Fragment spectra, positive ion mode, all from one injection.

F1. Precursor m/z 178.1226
178.123   100% <C11H16NO+ (precursor)>
167.168   1%
119.049   42% <C8H7O+ (loss of C3H9N)>
91.054   55% <C7H7+ (loss of C4H9NO)>
79.069   1%
65.039   1%
59.073   4%
58.066   22% <C3H8N+ (loss of C8H8O)>
Result: Ion formula C11H16NO+; adduct and structure open. Observed at 4.2 min.
Structure candidates for C11H16NO [M]+, most likely first: (3-formylphenyl)methyl-trimethylazanium, C[N+](C)(C)Cc1cccc(C=O)c1, p=0.34; (2-formylphenyl)methyl-trimethylazanium, C[N+](C)(C)Cc1ccccc1C=O, p=0.27; trimethyl(phenacyl)azanium, C[N+](C)(C)CC(=O)c1ccccc1, p=0.16; (4-formylphenyl)methyl-trimethylazanium, C[N+](C)(C)Cc1ccc(C=O)cc1, p=0.04; none of these, p=0.19

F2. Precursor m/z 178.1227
178.123   100% <C11H16NO+ (precursor)>
119.049   39% <C8H7O+ (loss of C3H9N)>
117.972   4%
91.054   47% <C7H7+ (loss of C4H9NO)>
58.066   18% <C3H8N+ (loss of C8H8O)>
Result: C11H16NO+; most likely C11H15NO as [M+H]+. No structure assigned. Observed at 2.4 min.

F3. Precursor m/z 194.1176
194.118   100% <C11H16NO2+ (precursor)>
187.016   1%
170.973   2%
135.044   55% <C8H7O2+ (loss of C3H9N)>
121.833   1%
107.049   20% <C7H7O+ (loss of C4H9NO)>
59.073   1%
58.065   14% <C3H8N+ (loss of C8H8O2)>
Result: C11H16NO2+; most likely C11H16NO2 as [M]+. No structure assigned. Observed at 3.9 min.
Structure candidates for C11H16NO2 [M]+, most likely first: (4-carboxyphenyl)methyl-trimethylazanium, C[N+](C)(C)Cc1ccc(C(=O)O)cc1, p=0.52; (3-carboxyphenyl)methyl-trimethylazanium, C[N+](C)(C)Cc1cccc(C(=O)O)c1, p=0.06; none of these, p=0.42

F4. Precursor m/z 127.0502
127.050   100% <C5H7N2O2+ (precursor)>
110.024   35% <C5H4NO2+ (loss of NH3)>
109.040   10% <C5H5N2O+ (loss of H2O)>
99.003   1%
97.009   1%
85.963   1%
84.960   3%
84.044   12% <C4H6NO+ (loss of HNCO)>
82.029   3% <C4H4NO+ (loss of CH3NO)>
67.952   1%
56.050   4% <C3H6N+ (loss of C2HNO2)>
54.034   4% <C3H4N+ (loss of C2H3NO2)>
Result: [M+H]+ of Thymine (C5H6N2O2); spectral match. Cc1cnc(O)nc1O. Class: Diazines. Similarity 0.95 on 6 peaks. Observed at 4.0 min.

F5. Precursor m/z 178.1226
178.123   100% <C11H16NO+ (precursor)>
119.049   45% <C8H7O+ (loss of C3H9N)>
96.999   7%
91.054   58% <C7H7+ (loss of C4H9NO)>
58.065   27% <C3H8N+ (loss of C8H8O)>
Result: C11H16NO+; most likely C11H15NO as [M+H]+. No structure assigned. Observed at 4.1 min.

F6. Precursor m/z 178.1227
178.123   100% <C11H16NO+ (precursor)>
159.969   1%
131.974   1%
119.049   44% <C8H7O+ (loss of C3H9N)>
113.964   2%
91.054   50% <C7H7+ (loss of C4H9NO)>
90.948   1%
67.065   1%
59.934   1%
59.073   3%
58.066   22% <C3H8N+ (loss of C8H8O)>
Result: Ion formula C11H16NO+; adduct and structure open. Observed at 2.8 min.
Structure candidates for C11H16NO [M]+, most likely first: (3-formylphenyl)methyl-trimethylazanium, C[N+](C)(C)Cc1cccc(C=O)c1, p=0.34; (2-formylphenyl)methyl-trimethylazanium, C[N+](C)(C)Cc1ccccc1C=O, p=0.27; trimethyl(phenacyl)azanium, C[N+](C)(C)CC(=O)c1ccccc1, p=0.16; (4-formylphenyl)methyl-trimethylazanium, C[N+](C)(C)Cc1ccc(C=O)cc1, p=0.04; none of these, p=0.19

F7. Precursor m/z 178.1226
178.123   100% <C11H16NO+ (precursor)>
172.953   1%
159.969   1%
150.014   1%
131.974   1%
119.049   40% <C8H7O+ (loss of C3H9N)>
113.964   3%
110.066   1%
91.054   52% <C7H7+ (loss of C4H9NO)>
88.021   1%
72.937   1%
59.073   1%
58.066   21% <C3H8N+ (loss of C8H8O)>
Result: Ion formula C11H16NO+; adduct and structure open. Observed at 2.5 min.
Structure candidates for C11H16NO [M]+, most likely first: (3-formylphenyl)methyl-trimethylazanium, C[N+](C)(C)Cc1cccc(C=O)c1, p=0.34; (2-formylphenyl)methyl-trimethylazanium, C[N+](C)(C)Cc1ccccc1C=O, p=0.27; trimethyl(phenacyl)azanium, C[N+](C)(C)CC(=O)c1ccccc1, p=0.16; (4-formylphenyl)methyl-trimethylazanium, C[N+](C)(C)Cc1ccc(C=O)cc1, p=0.04; none of these, p=0.19

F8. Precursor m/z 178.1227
178.123   100% <C11H16NO+ (precursor)>
119.049   60% <C8H7O+ (loss of C3H9N)>
114.976   6%
91.054   75% <C7H7+ (loss of C4H9NO)>
58.065   15% <C3H8N+ (loss of C8H8O)>
Result: C11H16NO+; most likely C11H15NO as [M+H]+. No structure assigned. Observed at 2.2 min.
Structure candidates for C11H16NO [M]+, most likely first: trimethyl(phenacyl)azanium, C[N+](C)(C)CC(=O)c1ccccc1, p=0.11; none of these, p=0.89

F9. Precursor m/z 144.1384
144.138   100% <C8H18NO+ (precursor)>
135.925   1%
132.967   2%
127.087   1%
117.980   6%
116.972   21%
109.076   1%
102.970   2%
100.112   21% <C6H14N+ (loss of C2H4O)>
98.097   12% <C6H12N+ (loss of C2H6O)>
93.956   2%
88.902   1%
86.097   4% <C5H12N+ (loss of C3H6O)>
86.061   1% <C4H8NO+ (loss of C4H10)>
84.960   10%
83.060   1%
75.945   1%
74.096   5% <C4H12N+ (loss of C4H6O)>
72.081   18% <C4H10N+ (loss of C4H8O)>
70.065   4% <C4H8N+ (loss of C4H10O)>
59.061   2%
58.943   4%
58.066   10% <C3H8N+ (loss of C5H10O)>
57.935   2%
56.050   2% <C3H6N+ (loss of C5H12O)>
Result: Ion formula C8H18NO+; adduct and structure open. Observed at 0.3 min.

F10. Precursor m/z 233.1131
233.113   25% <C9H17N2O5+ (precursor)>
187.108   21% <C8H15N2O3+ (loss of CH2O2)>
182.947   7%
158.081   100% <C7H12NO3+ (loss of C2H5NO2)>
142.050   24% <C6H8NO3+ (loss of C3H9NO2)>
130.086   7% <C6H12NO2+ (loss of C3H5NO3)>
114.055   31% <C5H8NO2+ (loss of C4H9NO3)>
96.044   22% <C5H6NO+ (loss of C4H11NO4)>
85.028   8% <C4H5O2+ (loss of C5H12N2O3)>
84.044   9% <C4H6NO+ (loss of C5H11NO4)>
77.045   4%
68.050   9% <C4H6N+ (loss of C5H11NO5)>
50.068   4%
Result: C9H17N2O5+; most likely C9H16N2O5 as [M+H]+. No structure assigned. Class: Carboxylic acids and derivatives. Observed at 1.6 min.

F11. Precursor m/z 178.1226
178.123   100% <C11H16NO+ (precursor)>
159.908   1%
131.974   1%
123.013   2%
119.049   41% <C8H7O+ (loss of C3H9N)>
114.008   1%
113.964   3%
91.054   50% <C7H7+ (loss of C4H9NO)>
88.022   1%
65.039   1%
59.073   2%
58.066   21% <C3H8N+ (loss of C8H8O)>
Result: Ion formula C11H16NO+; adduct and structure open. Observed at 3.0 min.
Structure candidates for C11H16NO [M]+, most likely first: (3-formylphenyl)methyl-trimethylazanium, C[N+](C)(C)Cc1cccc(C=O)c1, p=0.34; (2-formylphenyl)methyl-trimethylazanium, C[N+](C)(C)Cc1ccccc1C=O, p=0.27; trimethyl(phenacyl)azanium, C[N+](C)(C)CC(=O)c1ccccc1, p=0.16; (4-formylphenyl)methyl-trimethylazanium, C[N+](C)(C)Cc1ccc(C=O)cc1, p=0.04; none of these, p=0.19

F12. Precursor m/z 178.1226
178.123   100% <C11H16NO+ (precursor)>
172.953   1%
133.851   1%
131.975   1%
119.049   42% <C8H7O+ (loss of C3H9N)>
113.963   1%
91.054   47% <C7H7+ (loss of C4H9NO)>
88.022   1%
72.937   1%
71.892   1%
59.073   1%
58.066   21% <C3H8N+ (loss of C8H8O)>
Result: Ion formula C11H16NO+; adduct and structure open. Observed at 2.7 min.
Structure candidates for C11H16NO [M]+, most likely first: (3-formylphenyl)methyl-trimethylazanium, C[N+](C)(C)Cc1cccc(C=O)c1, p=0.34; (2-formylphenyl)methyl-trimethylazanium, C[N+](C)(C)Cc1ccccc1C=O, p=0.27; trimethyl(phenacyl)azanium, C[N+](C)(C)CC(=O)c1ccccc1, p=0.16; (4-formylphenyl)methyl-trimethylazanium, C[N+](C)(C)Cc1ccc(C=O)cc1, p=0.04; none of these, p=0.19

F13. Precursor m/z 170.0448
170.045   100% <C7H8NO4+ (precursor)>
146.962   5%
128.951   10%
124.039   18% <C6H6NO2+ (loss of CH2O2)>
96.044   18% <C5H6NO+ (loss of C2H2O3)>
Result: C7H8NO4+; most likely C7H7NO4 as [M+H]+. No structure assigned. Observed at 3.3 min.

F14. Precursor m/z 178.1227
178.123   100% <C11H16NO+ (precursor)>
159.969   1%
155.061   1%
141.958   1%
131.974   1%
119.049   42% <C8H7O+ (loss of C3H9N)>
113.964   2%
91.054   46% <C7H7+ (loss of C4H9NO)>
90.948   1%
88.022   2%
72.937   1%
59.073   1%
58.065   21% <C3H8N+ (loss of C8H8O)>
Result: Ion formula C11H16NO+; adduct and structure open. Observed at 3.2 min.
Structure candidates for C11H16NO [M]+, most likely first: (3-formylphenyl)methyl-trimethylazanium, C[N+](C)(C)Cc1cccc(C=O)c1, p=0.34; (2-formylphenyl)methyl-trimethylazanium, C[N+](C)(C)Cc1ccccc1C=O, p=0.27; trimethyl(phenacyl)azanium, C[N+](C)(C)CC(=O)c1ccccc1, p=0.16; (4-formylphenyl)methyl-trimethylazanium, C[N+](C)(C)Cc1ccc(C=O)cc1, p=0.04; none of these, p=0.19

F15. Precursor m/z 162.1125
162.113   100% <C7H16NO3+ (precursor)>
116.972   1%
116.071   1%
103.039   27% <C4H7O3+ (loss of C3H9N)>
102.970   1%
102.092   9% <C5H12NO+ (loss of C2H4O2)>
85.029   14% <C4H5O2+ (loss of C3H11NO)>
84.960   5%
60.081   22% <C3H10N+ (loss of C4H6O3)>
58.066   1%
57.034   2% <C3H5O+ (loss of C4H11NO2)>
Result: Ion formula C7H16NO3+; adduct and structure open. Class: Organonitrogen compounds. Observed at 1.3 min.

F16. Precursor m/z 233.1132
233.113   30% <C9H17N2O5+ (precursor)>
188.055   4% <C7H10NO5+ (loss of C2H7N)>
187.108   24% <C8H15N2O3+ (loss of CH2O2)>
170.045   4% <C7H8NO4+ (loss of C2H9NO)>
158.081   100% <C7H12NO3+ (loss of C2H5NO2)>
142.050   35% <C6H8NO3+ (loss of C3H9NO2)>
130.086   4%
130.050   3%
114.055   26% <C5H8NO2+ (loss of C4H9NO3)>
96.044   17% <C5H6NO+ (loss of C4H11NO4)>
85.028   6% <C4H5O2+ (loss of C5H12N2O3)>
84.960   3%
84.044   12% <C4H6NO+ (loss of C5H11NO4)>
82.973   2%
72.045   5% <C3H6NO+ (loss of C6H11NO4)>
68.050   16% <C4H6N+ (loss of C5H11NO5)>
58.066   3%
Result: C9H17N2O5+; most likely C9H16N2O5 as [M+H]+. No structure assigned. Class: Carboxylic acids and derivatives. Observed at 2.0 min.

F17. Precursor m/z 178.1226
178.123   100% <C11H16NO+ (precursor)>
159.970   1%
131.974   1%
119.049   41% <C8H7O+ (loss of C3H9N)>
113.963   1%
98.075   1%
91.054   48% <C7H7+ (loss of C4H9NO)>
88.022   1%
59.073   2%
59.010   1%
58.066   21% <C3H8N+ (loss of C8H8O)>
Result: Ion formula C11H16NO+; adduct and structure open. Observed at 3.1 min.
Structure candidates for C11H16NO [M]+, most likely first: (3-formylphenyl)methyl-trimethylazanium, C[N+](C)(C)Cc1cccc(C=O)c1, p=0.34; (2-formylphenyl)methyl-trimethylazanium, C[N+](C)(C)Cc1ccccc1C=O, p=0.27; trimethyl(phenacyl)azanium, C[N+](C)(C)CC(=O)c1ccccc1, p=0.16; (4-formylphenyl)methyl-trimethylazanium, C[N+](C)(C)Cc1ccc(C=O)cc1, p=0.04; none of these, p=0.19

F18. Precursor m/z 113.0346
113.035   100% <C4H5N2O2+ (precursor)>
111.023   2%
99.003   8%
97.008   3%
96.081   1%
96.008   27% <C4H2NO2+ (loss of NH3)>
95.024   3% <C4H3N2O+ (loss of H2O)>
89.951   1%
71.952   1%
71.940   2%
71.049   1%
70.065   2%
70.029   44% <C3H4NO+ (loss of HNCO)>
68.013   1%
67.054   1%
Result: C4H5N2O2+; most likely C4H4N2O2 as [M+H]+. No structure assigned. Class: Diazines. Observed at 1.8 min.
Structure candidates for C4H4N2O2 [M+H]+, most likely first: Uracil, O=c1cc[nH]c(=O)[nH]1, p=0.42; none of these, p=0.58

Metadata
Organism or sample type: Camellia sinensis
MS platform: Thermo Q-Exactive Focus
Treatment: Pu-erh tea
Factory: Yunnan Xiaguan Tea Factory Tuocha (Group) Co. Ltd
Time: 1 years storage
Material: dark tea leaves
Dataset: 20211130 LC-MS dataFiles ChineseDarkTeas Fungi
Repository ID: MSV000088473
